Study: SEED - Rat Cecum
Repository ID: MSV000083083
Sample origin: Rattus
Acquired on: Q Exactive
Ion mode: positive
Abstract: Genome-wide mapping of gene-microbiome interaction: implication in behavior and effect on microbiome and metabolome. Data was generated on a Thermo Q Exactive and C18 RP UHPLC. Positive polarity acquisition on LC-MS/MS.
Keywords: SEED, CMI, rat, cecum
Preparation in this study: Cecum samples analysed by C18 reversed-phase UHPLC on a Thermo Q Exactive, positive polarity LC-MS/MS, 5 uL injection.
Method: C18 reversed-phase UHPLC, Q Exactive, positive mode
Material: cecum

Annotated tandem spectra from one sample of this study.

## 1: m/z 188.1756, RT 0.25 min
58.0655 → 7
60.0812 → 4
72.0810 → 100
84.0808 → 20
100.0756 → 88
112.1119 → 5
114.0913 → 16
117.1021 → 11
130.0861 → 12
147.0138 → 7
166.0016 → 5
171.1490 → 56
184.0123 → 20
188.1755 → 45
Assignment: Putatively N1-Acetylspermidine (C9H21N3O, [M+H]+): N(CCCCN)CCCNC(C)=O. Belongs to Carboximidic acids and derivatives.
Peak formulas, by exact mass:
  188.1755 = precursor
  171.1490 = C9H19N2O+ (loss of NH3)
  117.1021 = C5H13N2O+ from *NCCCNC(C)=O
  114.0913 = C6H12NO+ (loss of C3H10N2)
  112.1119 = C7H14N+ (loss of C2H8N2O)
  100.0756 = C5H10NO+ from *CCCNC(C)=O
  84.0808 = C5H10N+
  72.0810 = C4H10N+ from *CCCCN
  58.0655 = C3H8N+

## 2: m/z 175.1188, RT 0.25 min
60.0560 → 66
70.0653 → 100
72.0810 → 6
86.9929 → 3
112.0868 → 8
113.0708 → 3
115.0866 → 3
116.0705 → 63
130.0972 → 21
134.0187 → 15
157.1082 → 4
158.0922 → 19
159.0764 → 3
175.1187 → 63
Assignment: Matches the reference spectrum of Arginine. Formula C6H14N4O2, ion [M+H]+, structure NC(=N)NCCCC(N)C(=O)O. Belongs to Organic acids and derivatives > Carboxylic acids and derivatives.
Peak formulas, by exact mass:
  175.1187 = precursor
  158.0922 = C6H12N3O2+ (loss of NH3)
  157.1082 = C6H13N4O+ (loss of H2O)
  130.0972 = C5H12N3O+ (loss of CH3NO)
  116.0705 = C5H10NO2+ from *CCCC(N)C(=O)O
  115.0866 = C5H11N2O+ (loss of CH4N2O)
  113.0708 = C5H9N2O+ (loss of CH6N2O)
  112.0868 = C5H10N3+ (loss of CH5NO2)
  72.0810 = C4H10N+
  70.0653 = C4H8N+

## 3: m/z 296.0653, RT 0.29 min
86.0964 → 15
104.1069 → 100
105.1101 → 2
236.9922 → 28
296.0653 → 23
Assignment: [M+K]+ of C8H20NO6P: Glycero-3-phosphocholine, C[N+](C)(C)CCOP(=O)([O-])OCC(O)CO. Class: Glycerophospholipids.
Peak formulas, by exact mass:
  296.0653 = precursor
  236.9922 = C5H11KO6P+ from *CCOP(=O)([O-])OCC(O)CO
  104.1069 = C5H14NO+ choline
  86.0964 = C5H12N+
Possible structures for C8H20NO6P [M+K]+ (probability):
  95% Glycero-3-phosphocholine, C[N+](C)(C)CCOP(=O)([O-])OCC(O)CO
  5% none of these

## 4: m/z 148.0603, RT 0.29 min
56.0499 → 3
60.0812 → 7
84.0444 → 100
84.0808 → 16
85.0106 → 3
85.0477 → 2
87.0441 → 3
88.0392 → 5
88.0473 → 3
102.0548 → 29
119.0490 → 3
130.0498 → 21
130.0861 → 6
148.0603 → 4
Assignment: [M+H]+ of glutamic acid (C5H9NO4); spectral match. NC(CCC(=O)O)C(=O)O. Class: Carboxylic acids and derivatives.
Peak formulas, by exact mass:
  148.0603 = precursor
  130.0498 = C5H8NO3+ (loss of H2O)
  102.0548 = C4H8NO2+ (loss of CH2O2)
  84.0444 = C4H6NO+ (loss of CH2O2 + H2O)
  56.0499 = C3H6N+ (loss of C2H4O4)

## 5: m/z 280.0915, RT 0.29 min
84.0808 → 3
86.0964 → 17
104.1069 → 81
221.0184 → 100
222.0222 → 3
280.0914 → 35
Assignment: [M+Na]+ of C8H20NO6P: Glycero-3-phosphocholine, C[N+](C)(C)CCOP(=O)([O-])OCC(O)CO. Class: Glycerophospholipids.
Peak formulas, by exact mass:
  280.0914 = precursor
  221.0184 = C5H11NaO6P+ from *CCOP(=O)([O-])OCC(O)CO
  104.1069 = C5H14NO+ choline
  86.0964 = C5H12N+
Possible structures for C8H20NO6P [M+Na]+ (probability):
  98% Glycero-3-phosphocholine, C[N+](C)(C)CCOP(=O)([O-])OCC(O)CO
  2% none of these

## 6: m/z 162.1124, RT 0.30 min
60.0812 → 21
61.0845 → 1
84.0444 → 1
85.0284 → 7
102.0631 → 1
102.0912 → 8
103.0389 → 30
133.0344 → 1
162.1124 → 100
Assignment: Composition C7H16NO3+; not identified further.
Peak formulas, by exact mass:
  162.1124 = precursor
  103.0389 = C4H7O3+ (loss of C3H9N)
  102.0912 = C5H12NO+ (loss of C2H4O2)
  85.0284 = C4H5O2+ (loss of C3H11NO)
  60.0812 = C3H10N+

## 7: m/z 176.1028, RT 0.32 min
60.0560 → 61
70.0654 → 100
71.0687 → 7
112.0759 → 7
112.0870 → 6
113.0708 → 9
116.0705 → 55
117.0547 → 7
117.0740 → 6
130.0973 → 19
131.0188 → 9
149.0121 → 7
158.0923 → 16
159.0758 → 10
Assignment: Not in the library, but it fragments like Arginine (N=C(N)NCCCC(N)C(=O)O) offset by +0.9840 = +O -HN. (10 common, 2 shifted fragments) So [M+H]+ of C6H13N3O3. Reads as NH replaced by O (such as amide to acid). The formula is firmer than the structure.
Peak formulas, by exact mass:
  159.0758 = C6H11N2O3+ (loss of NH3)
  158.0923 = C6H12N3O2+ (loss of H2O)
  130.0973 = C5H12N3O+ (loss of CH2O2)
  117.0547 = C5H9O3+ (loss of CH5N3)
  116.0705 = C5H10NO2+ (loss of CH4N2O)
  113.0708 = C5H9N2O+ (loss of CH5NO2)
  112.0870 = C5H10N3+ (loss of CH2O2 + H2O)
  70.0654 = C4H8N+

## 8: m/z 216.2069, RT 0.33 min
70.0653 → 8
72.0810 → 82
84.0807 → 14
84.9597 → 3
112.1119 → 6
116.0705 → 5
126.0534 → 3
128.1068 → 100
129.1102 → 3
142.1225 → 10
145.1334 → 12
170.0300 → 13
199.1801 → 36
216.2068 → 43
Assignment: Likely formula C11H25N3O ([M+H]+, ion C11H26N3O+). Class: Carboximidic acids and derivatives.
Peak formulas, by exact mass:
  216.2068 = precursor
  199.1801 = C11H23N2O+ (loss of NH3)
  145.1334 = C7H17N2O+ (loss of C4H9N)
  142.1225 = C8H16NO+ (loss of C3H10N2)
  128.1068 = C7H14NO+ (loss of C4H12N2)
  112.1119 = C7H14N+
  84.0807 = C5H10N+
  72.0810 = C4H10N+
  70.0653 = C4H8N+
Possible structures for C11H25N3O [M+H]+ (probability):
  11% CCCC(=O)NCCCNCCCCN (in silico)
  4% N-[3-(4-aminobutylamino)propyl]-2-methylpropanamide, CC(C)C(=O)NCCCNCCCCN (in silico)
  85% none of these

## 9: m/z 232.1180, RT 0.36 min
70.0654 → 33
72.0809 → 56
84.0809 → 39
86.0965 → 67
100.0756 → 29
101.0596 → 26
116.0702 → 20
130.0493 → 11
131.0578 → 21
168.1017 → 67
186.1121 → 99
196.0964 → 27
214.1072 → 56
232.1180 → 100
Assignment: Composition C10H18NO5+; not identified further. Class: Carboxylic acids and derivatives.
Peak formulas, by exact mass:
  232.1180 = precursor
  214.1072 = C10H16NO4+ (loss of H2O)
  196.0964 = C10H14NO3+ (loss of 2 H2O)
  186.1121 = C9H16NO3+ (loss of CH2O2)
  168.1017 = C9H14NO2+ (loss of CH2O2 + H2O)
  130.0493 = C5H8NO3+
  116.0702 = C5H10NO2+
  101.0596 = C5H9O2+
  100.0756 = C5H10NO+
  86.0965 = C5H12N+
  84.0809 = C5H10N+
  72.0809 = C4H10N+
  70.0654 = C4H8N+
Possible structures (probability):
  8% CC(C)C(NCC(=O)C(O)C(O)CO)C(=O)O as [M+H-H2O]+
  5% CC(C)C(C(=O)O)N1CC(O)CC1C(=O)O as [M+H]+
  87% none of these

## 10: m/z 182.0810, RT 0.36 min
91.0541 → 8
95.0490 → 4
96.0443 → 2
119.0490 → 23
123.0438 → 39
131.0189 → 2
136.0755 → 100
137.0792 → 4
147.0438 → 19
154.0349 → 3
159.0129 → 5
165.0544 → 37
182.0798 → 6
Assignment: Level 2: Tyrosine | C9H11NO3 | [M+H]+ | NC(Cc1ccc(O)cc1)C(=O)O. Class: Carboxylic acids and derivatives.
Peak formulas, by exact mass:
  182.0798 = precursor
  165.0544 = C9H9O3+ (loss of NH3)
  147.0438 = C9H7O2+ (loss of H2O + NH3)
  136.0755 = C8H10NO+ (loss of CH2O2)
  123.0438 = C7H7O2+ (loss of C2H5NO)
  119.0490 = C8H7O+ (loss of CH5NO2)
  95.0490 = C6H7O+ (loss of C3H5NO2)
  91.0541 = C7H7+ (loss of C2H5NO3)

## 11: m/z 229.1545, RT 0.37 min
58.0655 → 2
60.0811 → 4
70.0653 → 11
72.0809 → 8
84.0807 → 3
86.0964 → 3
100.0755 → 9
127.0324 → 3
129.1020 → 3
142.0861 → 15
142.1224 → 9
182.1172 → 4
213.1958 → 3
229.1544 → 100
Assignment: Composition C11H21N2O3+; not identified further. Class: Carboxylic acids and derivatives.
Peak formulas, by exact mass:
  229.1544 = precursor
  182.1172 = C10H16NO2+ (loss of CH5NO)
  142.1224 = C8H16NO+ (loss of C3H5NO2)
  142.0861 = C7H12NO2+ (loss of C4H9NO)
  129.1020 = C6H13N2O+
  100.0755 = C5H10NO+
  86.0964 = C5H12N+
  84.0807 = C5H10N+
  72.0809 = C4H10N+
  70.0653 = C4H8N+
  60.0811 = C3H10N+
  58.0655 = C3H8N+

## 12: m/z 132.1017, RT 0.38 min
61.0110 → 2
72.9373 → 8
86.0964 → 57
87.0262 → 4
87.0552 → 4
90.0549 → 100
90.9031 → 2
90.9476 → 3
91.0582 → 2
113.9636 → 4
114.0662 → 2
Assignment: Likely formula C6H13NO2 ([M+H]+, ion C6H14NO2+). Class: Carboxylic acids and derivatives.
Peak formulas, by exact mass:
  90.0549 = C3H8NO2+ (loss of C3H6)
  86.0964 = C5H12N+ (loss of CH2O2)
Possible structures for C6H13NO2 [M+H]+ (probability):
  5% 2-(propan-2-ylamino)propanoic acid, CC(C)NC(C)C(=O)O
  5% Leucine, CC(C)CC(N)C(=O)O
  90% none of these

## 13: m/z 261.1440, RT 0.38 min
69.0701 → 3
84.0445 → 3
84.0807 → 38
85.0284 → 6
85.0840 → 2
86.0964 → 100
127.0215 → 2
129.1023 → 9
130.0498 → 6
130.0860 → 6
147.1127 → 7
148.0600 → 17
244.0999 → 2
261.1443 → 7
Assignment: Tentative: Leu-Glu (C11H20N2O5, [M+H]+), CC(C)CC(N)C(=O)NC(CCC(=O)O)C(=O)O, or a close isomer. Class: Carboxylic acids and derivatives.
Peak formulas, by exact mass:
  261.1443 = precursor
  148.0600 = C5H10NO4+
  147.1127 = C6H15N2O2+
  130.0860 = C6H12NO2+
  130.0498 = C5H8NO3+
  129.1023 = C6H13N2O+
  86.0964 = C5H12N+
  85.0284 = C4H5O2+
  84.0807 = C5H10N+
  84.0445 = C4H6NO+
  69.0701 = C5H9+

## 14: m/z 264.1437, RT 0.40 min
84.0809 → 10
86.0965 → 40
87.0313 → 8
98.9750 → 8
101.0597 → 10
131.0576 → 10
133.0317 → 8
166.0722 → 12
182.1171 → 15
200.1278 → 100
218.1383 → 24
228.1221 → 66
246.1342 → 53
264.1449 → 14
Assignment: Likely formula C11H21NO6 ([M+H]+, ion C11H22NO6+). Class: Carboxylic acids and derivatives.
Peak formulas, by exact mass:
  264.1449 = precursor
  246.1342 = C11H20NO5+ (loss of H2O)
  228.1221 = C11H18NO4+ (loss of 2 H2O)
  218.1383 = C10H20NO4+ (loss of CH2O2)
  200.1278 = C10H18NO3+ (loss of CH2O2 + H2O)
  182.1171 = C10H16NO2+ (loss of CH6O4)
  101.0597 = C5H9O2+
  86.0965 = C5H12N+
  84.0809 = C5H10N+
Possible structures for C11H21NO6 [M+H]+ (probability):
  19% CC(C)CC(NCC(=O)C(O)C(O)CO)C(=O)O
  6% CC(C)CC(NCC1(O)OCC(O)C1O)C(=O)O (in silico)
  75% none of these

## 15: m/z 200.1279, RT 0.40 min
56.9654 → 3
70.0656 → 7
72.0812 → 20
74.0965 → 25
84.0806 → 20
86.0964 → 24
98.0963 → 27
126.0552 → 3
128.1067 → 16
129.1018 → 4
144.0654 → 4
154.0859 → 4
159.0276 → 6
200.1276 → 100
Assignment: Composition C10H18NO3+; not identified further.
Peak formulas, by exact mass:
  200.1276 = precursor
  154.0859 = C8H12NO2+ (loss of C2H6O)
  144.0654 = C6H10NO3+ (loss of C4H8)
  128.1067 = C7H14NO+ (loss of C3H4O2)
  126.0552 = C6H8NO2+ (loss of C4H10O)
  98.0963 = C6H12N+
  86.0964 = C5H12N+
  84.0806 = C5H10N+
  74.0965 = C4H12N+
  72.0812 = C4H10N+
  70.0656 = C4H8N+

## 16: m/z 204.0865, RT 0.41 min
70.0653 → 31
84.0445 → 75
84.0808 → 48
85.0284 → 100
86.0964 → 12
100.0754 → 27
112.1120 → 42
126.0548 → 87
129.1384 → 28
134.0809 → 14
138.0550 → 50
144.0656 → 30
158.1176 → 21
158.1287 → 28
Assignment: Composition C8H14NO5+; not identified further.
Peak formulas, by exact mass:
  144.0656 = C6H10NO3+ (loss of C2H4O2)
  138.0550 = C7H8NO2+ (loss of CH6O3)
  134.0809 = C5H12NO3+ (loss of C3H2O2)
  126.0548 = C6H8NO2+ (loss of C2H6O3)
  100.0754 = C5H10NO+
  86.0964 = C5H12N+
  85.0284 = C4H5O2+
  84.0808 = C5H10N+
  84.0445 = C4H6NO+
  70.0653 = C4H8N+

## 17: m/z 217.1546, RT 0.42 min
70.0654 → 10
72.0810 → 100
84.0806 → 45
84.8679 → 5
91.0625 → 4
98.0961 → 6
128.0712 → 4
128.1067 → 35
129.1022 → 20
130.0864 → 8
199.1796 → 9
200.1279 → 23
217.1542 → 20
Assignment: Likely formula C10H20N2O3 ([M+H]+, ion C10H21N2O3+). Class: Carboxylic acids and derivatives.
Peak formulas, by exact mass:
  217.1542 = precursor
  200.1279 = C10H18NO3+ (loss of NH3)
  130.0864 = C6H12NO2+ (loss of C4H9NO)
  129.1022 = C6H13N2O+ (loss of C4H8O2)
  128.1067 = C7H14NO+ (loss of C3H7NO2)
  128.0712 = C6H10NO2+ (loss of C4H11NO)
  98.0961 = C6H12N+
  84.0806 = C5H10N+
  72.0810 = C4H10N+
  70.0654 = C4H8N+

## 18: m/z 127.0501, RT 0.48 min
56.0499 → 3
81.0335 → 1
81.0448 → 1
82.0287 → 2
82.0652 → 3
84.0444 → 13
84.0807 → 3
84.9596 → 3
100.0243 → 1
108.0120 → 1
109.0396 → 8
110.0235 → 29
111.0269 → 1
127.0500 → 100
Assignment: Thymine, C5H6N2O2, [M+H]+, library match (level 2). SMILES c1(C)cnc(O)nc1O. (Organoheterocyclic compounds > Diazines).
Peak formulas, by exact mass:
  127.0500 = precursor
  110.0235 = C5H4NO2+ (loss of NH3)
  109.0396 = C5H5N2O+ (loss of H2O)
  84.0444 = C4H6NO+ (loss of HNCO)
  82.0287 = C4H4NO+ (loss of CH3NO)
  81.0448 = C4H5N2+ (loss of CH2O2)
  56.0499 = C3H6N+ (loss of C2HNO2)

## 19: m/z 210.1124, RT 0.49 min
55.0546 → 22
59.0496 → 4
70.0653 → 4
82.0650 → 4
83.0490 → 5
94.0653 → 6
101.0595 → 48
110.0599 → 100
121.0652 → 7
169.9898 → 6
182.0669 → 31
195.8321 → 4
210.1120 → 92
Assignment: Composition C11H16NO3+; not identified further.
Peak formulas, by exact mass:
  210.1120 = precursor
  121.0652 = C8H9O+ (loss of C3H7NO2)
  110.0599 = C6H8NO+
  101.0595 = C5H9O2+
  94.0653 = C6H8N+
  83.0490 = C5H7O+
  82.0650 = C5H8N+
  70.0653 = C4H8N+
  59.0496 = C3H7O+
  55.0546 = C4H7+
Possible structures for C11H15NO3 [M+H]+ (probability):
  6% 5-(4-methyl-2-oxo-1-pyridinyl)pentanoic acid, Cc1ccn(CCCCC(=O)O)c(=O)c1
  4% 5-(3-methyl-2-oxo-1-pyridinyl)pentanoic acid, Cc1cccn(CCCCC(=O)O)c1=O
  90% none of these

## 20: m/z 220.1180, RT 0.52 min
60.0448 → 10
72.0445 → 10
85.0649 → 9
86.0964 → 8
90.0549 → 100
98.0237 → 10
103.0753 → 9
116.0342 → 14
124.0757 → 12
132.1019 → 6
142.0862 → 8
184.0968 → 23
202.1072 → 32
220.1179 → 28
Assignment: Level 2: pantothenic acid | C9H17NO5 | [M+H]+ | CC(C)(CO)C(O)C(O)=NCCC(=O)O. Belongs to Organic oxygen compounds / Organooxygen compounds.
Peak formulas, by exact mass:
  220.1179 = precursor
  202.1072 = C9H16NO4+ (loss of H2O)
  184.0968 = C9H14NO3+ (loss of 2 H2O)
  142.0862 = C7H12NO2+ (loss of C2H6O3)
  124.0757 = C7H10NO+ (loss of C2H8O4)
  116.0342 = C4H6NO3+ from *C(O)=NCCC(=O)O
  103.0753 = C5H11O2+ from *C(O)C(C)(C)CO
  98.0237 = C4H4NO2+
  90.0549 = C3H8NO2+
  86.0964 = C5H12N+
  85.0649 = C5H9O+
  72.0445 = C3H6NO+

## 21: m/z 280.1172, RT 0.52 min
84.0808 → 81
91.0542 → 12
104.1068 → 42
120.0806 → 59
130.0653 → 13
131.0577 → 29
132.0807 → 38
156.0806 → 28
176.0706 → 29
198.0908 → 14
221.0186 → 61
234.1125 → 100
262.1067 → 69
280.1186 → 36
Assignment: Composition C14H18NO5+; not identified further.
Peak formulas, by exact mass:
  280.1186 = precursor
  262.1067 = C14H16NO4+ (loss of H2O)
  234.1125 = C13H16NO3+ (loss of CH2O2)
  198.0908 = C13H12NO+ (loss of CH6O4)
  176.0706 = C10H10NO2+
  156.0806 = C11H10N+
  132.0807 = C9H10N+
  130.0653 = C9H8N+
  120.0806 = C8H10N+
  91.0542 = C7H7+
  84.0808 = C5H10N+

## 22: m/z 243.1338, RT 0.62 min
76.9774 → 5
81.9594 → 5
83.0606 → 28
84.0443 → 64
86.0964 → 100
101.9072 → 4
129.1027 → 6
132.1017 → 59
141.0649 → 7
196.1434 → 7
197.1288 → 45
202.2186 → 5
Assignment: Composition C11H19N2O4+; not identified further. Class: Carboxylic acids and derivatives.
Peak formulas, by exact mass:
  197.1288 = C10H17N2O2+ (loss of CH2O2)
  141.0649 = C6H9N2O2+
  132.1017 = C6H14NO2+
  129.1027 = C6H13N2O+
  86.0964 = C5H12N+
  84.0443 = C4H6NO+
  83.0606 = C4H7N2+

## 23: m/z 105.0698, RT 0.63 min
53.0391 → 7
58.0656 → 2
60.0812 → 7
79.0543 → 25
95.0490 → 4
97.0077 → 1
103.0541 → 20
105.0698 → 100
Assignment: Composition C8H9+; not identified further.
Peak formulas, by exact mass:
  105.0698 = precursor
  79.0543 = C6H7+ (loss of C2H2)
  53.0391 = C4H5+ (loss of C4H4)

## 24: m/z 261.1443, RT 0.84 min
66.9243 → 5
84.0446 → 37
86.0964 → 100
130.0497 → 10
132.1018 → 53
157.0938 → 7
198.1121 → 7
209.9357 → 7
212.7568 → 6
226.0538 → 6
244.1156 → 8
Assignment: Neutral formula C11H20N2O5 ([M+H]+); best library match gamma-Glutamylleucine, SMILES CC(C)CC(N=C(O)CCC(N)C(=O)O)C(=O)O. Stereochemistry is not determined. Class: Organic acids and derivatives / Carboxylic acids and derivatives.
Peak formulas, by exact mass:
  198.1121 = C10H16NO3+ (loss of CH5NO2)
  132.1018 = C6H14NO2+
  130.0497 = C5H8NO3+
  86.0964 = C5H12N+
  84.0446 = C4H6NO+

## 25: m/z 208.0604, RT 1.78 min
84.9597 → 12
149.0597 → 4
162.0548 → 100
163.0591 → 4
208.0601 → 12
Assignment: Likely formula C10H9NO4 ([M+H]+, ion C10H10NO4+).
Peak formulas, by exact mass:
  208.0601 = precursor
  162.0548 = C9H8NO2+ (loss of CH2O2)
  149.0597 = C9H9O2+ (loss of CHNO2)

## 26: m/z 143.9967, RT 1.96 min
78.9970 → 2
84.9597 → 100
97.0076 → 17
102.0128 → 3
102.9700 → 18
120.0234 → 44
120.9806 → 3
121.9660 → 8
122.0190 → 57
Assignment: No annotation.

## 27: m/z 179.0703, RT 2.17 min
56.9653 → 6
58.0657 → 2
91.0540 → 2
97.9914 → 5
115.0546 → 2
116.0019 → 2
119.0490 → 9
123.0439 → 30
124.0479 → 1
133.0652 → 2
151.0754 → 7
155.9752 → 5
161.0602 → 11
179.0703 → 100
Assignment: Likely formula C10H10O3 ([M+H]+, ion C10H11O3+).
Peak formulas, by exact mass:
  179.0703 = precursor
  161.0602 = C10H9O2+ (loss of H2O)
  151.0754 = C9H11O2+ (loss of CO)
  133.0652 = C9H9O+ (loss of CH2O2)
  123.0439 = C7H7O2+ (loss of C3H4O)
  119.0490 = C8H7O+ (loss of C2H4O2)
  115.0546 = C9H7+ (loss of CH2O2 + H2O)
  91.0540 = C7H7+ (loss of C3H4O3)
Possible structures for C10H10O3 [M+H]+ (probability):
  17% 5,6-dihydroxy-2-methyl-2,3-dihydroinden-1-one, CC1Cc2cc(O)c(O)cc2C1=O
  4% 3-(3,4-dihydroxyphenyl)-2-methylprop-2-enal, CC(C=O)=Cc1ccc(O)c(O)c1
  3% 6,7-dihydroxy-3,4-dihydro-2H-naphthalen-1-one, O=C1CCCc2cc(O)c(O)cc21
  76% none of these

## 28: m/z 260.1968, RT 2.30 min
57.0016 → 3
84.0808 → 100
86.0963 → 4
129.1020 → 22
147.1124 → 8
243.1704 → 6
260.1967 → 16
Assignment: C12H25N3O3, seen as [M+H]+. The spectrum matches H-Lys-Leu-OH, CC(C)CC(NC(=O)C(N)CCCCN)C(=O)O (MSI level 2). Regioisomers cannot be ruled out by MS2. Belongs to Organic acids and derivatives > Carboxylic acids and derivatives.
Peak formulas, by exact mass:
  260.1967 = precursor
  243.1704 = C12H23N2O3+ (loss of NH3)
  147.1124 = C6H15N2O2+
  129.1020 = C6H13N2O+
  86.0963 = C5H12N+
  84.0808 = C5H10N+

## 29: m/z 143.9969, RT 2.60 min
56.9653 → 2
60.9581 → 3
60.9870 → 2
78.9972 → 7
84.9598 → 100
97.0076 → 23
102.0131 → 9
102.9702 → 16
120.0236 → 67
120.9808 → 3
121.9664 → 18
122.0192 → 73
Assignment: No confident match or formula.

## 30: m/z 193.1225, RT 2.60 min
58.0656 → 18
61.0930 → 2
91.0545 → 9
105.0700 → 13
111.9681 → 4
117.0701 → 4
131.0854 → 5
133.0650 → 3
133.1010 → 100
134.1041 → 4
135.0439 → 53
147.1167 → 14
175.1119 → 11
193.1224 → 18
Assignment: Composition C12H17O2+; not identified further.
Peak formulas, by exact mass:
  193.1224 = precursor
  175.1119 = C12H15O+ (loss of H2O)
  147.1167 = C11H15+ (loss of CH2O2)
  135.0439 = C8H7O2+ (loss of C4H10)
  133.1010 = C10H13+ (loss of C2H4O2)
  131.0854 = C10H11+ (loss of C2H6O2)
  105.0700 = C8H9+ (loss of C4H8O2)
  91.0545 = C7H7+

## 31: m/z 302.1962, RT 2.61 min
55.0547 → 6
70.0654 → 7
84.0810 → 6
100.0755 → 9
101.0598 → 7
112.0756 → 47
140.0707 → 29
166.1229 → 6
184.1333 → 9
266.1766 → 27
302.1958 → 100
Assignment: Likely formula C15H27NO5 ([M+H]+, ion C15H28NO5+). Class: Fatty Acyls.
Peak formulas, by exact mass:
  302.1958 = precursor
  184.1333 = C10H18NO2+
  166.1229 = C10H16NO+
  140.0707 = C7H10NO2+
  112.0756 = C6H10NO+
  101.0598 = C5H9O2+
  100.0755 = C5H10NO+
  84.0810 = C5H10N+
  70.0654 = C4H8N+
  55.0547 = C4H7+

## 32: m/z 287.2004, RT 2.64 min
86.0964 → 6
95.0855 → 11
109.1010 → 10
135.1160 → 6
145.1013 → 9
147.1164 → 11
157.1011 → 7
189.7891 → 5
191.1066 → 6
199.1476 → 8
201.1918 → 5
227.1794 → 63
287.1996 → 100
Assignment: Composition C19H27O2+; not identified further.
Peak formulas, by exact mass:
  287.1996 = precursor
  227.1794 = C17H23+ (loss of C2H4O2)
  199.1476 = C15H19+ (loss of C4H8O2)
  191.1066 = C12H15O2+ (loss of C7H12)
  157.1011 = C12H13+
  147.1164 = C11H15+
  145.1013 = C11H13+
  135.1160 = C10H15+
  109.1010 = C8H13+
  95.0855 = C7H11+
Possible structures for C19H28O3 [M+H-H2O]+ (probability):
  4% COC(=O)C1(C)CCCC2(C)C3CC(=O)C=C(C)C3CCC12
  4% COC(=O)C12CCCC=C1C1(C)CCC(=O)C(C)(C)C1CC2
  3% COC(=O)C1(C)CCCC2(C)C3CCC(C=O)=CC3CCC12
  89% none of these

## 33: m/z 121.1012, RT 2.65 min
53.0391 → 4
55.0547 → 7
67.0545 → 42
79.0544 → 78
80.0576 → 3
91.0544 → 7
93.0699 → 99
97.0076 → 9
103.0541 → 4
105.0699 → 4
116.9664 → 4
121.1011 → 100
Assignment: Composition C9H13+; not identified further.
Peak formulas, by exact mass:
  121.1011 = precursor
  105.0699 = C8H9+ (loss of CH4)
  93.0699 = C7H9+ (loss of C2H4)
  91.0544 = C7H7+ (loss of C2H6)
  79.0544 = C6H7+ (loss of C3H6)
  67.0545 = C5H7+ (loss of C4H6)
  55.0547 = C4H7+ (loss of C5H6)
  53.0391 = C4H5+ (loss of C5H8)
